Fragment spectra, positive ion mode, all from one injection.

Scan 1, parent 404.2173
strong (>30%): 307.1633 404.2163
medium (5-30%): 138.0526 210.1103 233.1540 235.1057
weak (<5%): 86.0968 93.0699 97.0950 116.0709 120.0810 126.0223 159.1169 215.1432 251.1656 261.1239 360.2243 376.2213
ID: Ion C19H31N3NaO5+, likely [M+Na]+ of C19H31N3O5; structure open. (p = 0.90). Observed at 143 s.
Fragment ions: m/z 404.2163 C19H31N3NaO5+ (precursor); m/z 307.1633 C14H24N2NaO4+ (loss of C5H7NO); m/z 235.1057 C10H16N2NaO3+; m/z 233.1540 C15H21O2+; m/z 210.1103 C9H17NNaO3+; m/z 138.0526 C5H9NNaO2+; m/z 120.0810 C8H10N+; m/z 116.0709 C5H10NO2+

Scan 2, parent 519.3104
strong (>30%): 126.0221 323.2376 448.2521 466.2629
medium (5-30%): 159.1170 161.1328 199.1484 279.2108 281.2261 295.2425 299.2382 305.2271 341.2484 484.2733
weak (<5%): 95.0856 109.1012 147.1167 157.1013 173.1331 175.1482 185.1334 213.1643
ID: Ion C25H47N2O7S+, likely [M+NH4]+ of C25H43NO7S; structure open. (p = 0.97). Observed at 151 s.
Possible structures for C25H43NO7S [M+NH4]+ (probability): CC(CC(=O)NCCS(=O)(=O)O)C1CCC2C3C(O)CC4CC(O)CCC4(C)C3CC(O)C12C (16%); CC(CC(=O)NCCS(=O)(=O)O)C1CCC2C3C(O)C(O)C4CC(O)CCC4(C)C3CCC12C (in silico) (12%); CC12CCC(O)CC1CC(O)C1C2CC(O)C2(C)C(CCCC(=O)NCCS(=O)(=O)O)CCC12 (4%); other (68%)
Fragment ions: m/z 484.2733 C25H42NO6S+ (loss of H2O + NH3); m/z 466.2629 C25H40NO5S+ (loss of 2 H2O + NH3); m/z 448.2521 C25H38NO4S+ (loss of H9NO3); m/z 341.2484 C23H33O2+; m/z 295.2425 C22H31+; m/z 281.2261 C21H29+; m/z 213.1643 C16H21+; m/z 199.1484 C15H19+; m/z 185.1334 C14H17+; m/z 175.1482 C13H19+; m/z 173.1331 C13H17+; m/z 161.1328 C12H17+; m/z 159.1170 C12H15+; m/z 157.1013 C12H13+; m/z 147.1167 C11H15+; m/z 126.0221 C2H8NO3S+; m/z 109.1012 C8H13+; m/z 95.0856 C7H11+

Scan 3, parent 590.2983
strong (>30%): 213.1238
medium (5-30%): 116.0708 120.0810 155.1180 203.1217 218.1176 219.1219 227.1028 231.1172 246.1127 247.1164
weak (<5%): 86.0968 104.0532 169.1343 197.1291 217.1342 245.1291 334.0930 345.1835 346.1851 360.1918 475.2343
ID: Ion C29H44N5O6S+, likely [M+H]+ of C29H43N5O6S; structure open. Likely class: Polypeptides. (p = 0.95). Observed at 152 s.
Possible structures for C29H43N5O6S [M+H]+ (probability): CSCCC(NC(=O)C(N)C(C)C)C(=O)NC(Cc1ccccc1)C(=O)N1CCCC1C(=O)N1CCCC1C(=O)O (in silico) (20%); other (80%)
Fragment ions: m/z 246.1127 C14H16NO3+; m/z 227.1028 C10H15N2O4+; m/z 218.1176 C13H16NO2+; m/z 217.1342 C13H17N2O+; m/z 213.1238 C10H17N2O3+; m/z 203.1217 C9H19N2OS+; m/z 155.1180 C8H15N2O+; m/z 120.0810 C8H10N+; m/z 116.0708 C5H10NO2+

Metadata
Source: Mus musculus
Instrument: Q Exactive
Material: feces
Data set: IHCair BSH mouse fecal QE
Tags: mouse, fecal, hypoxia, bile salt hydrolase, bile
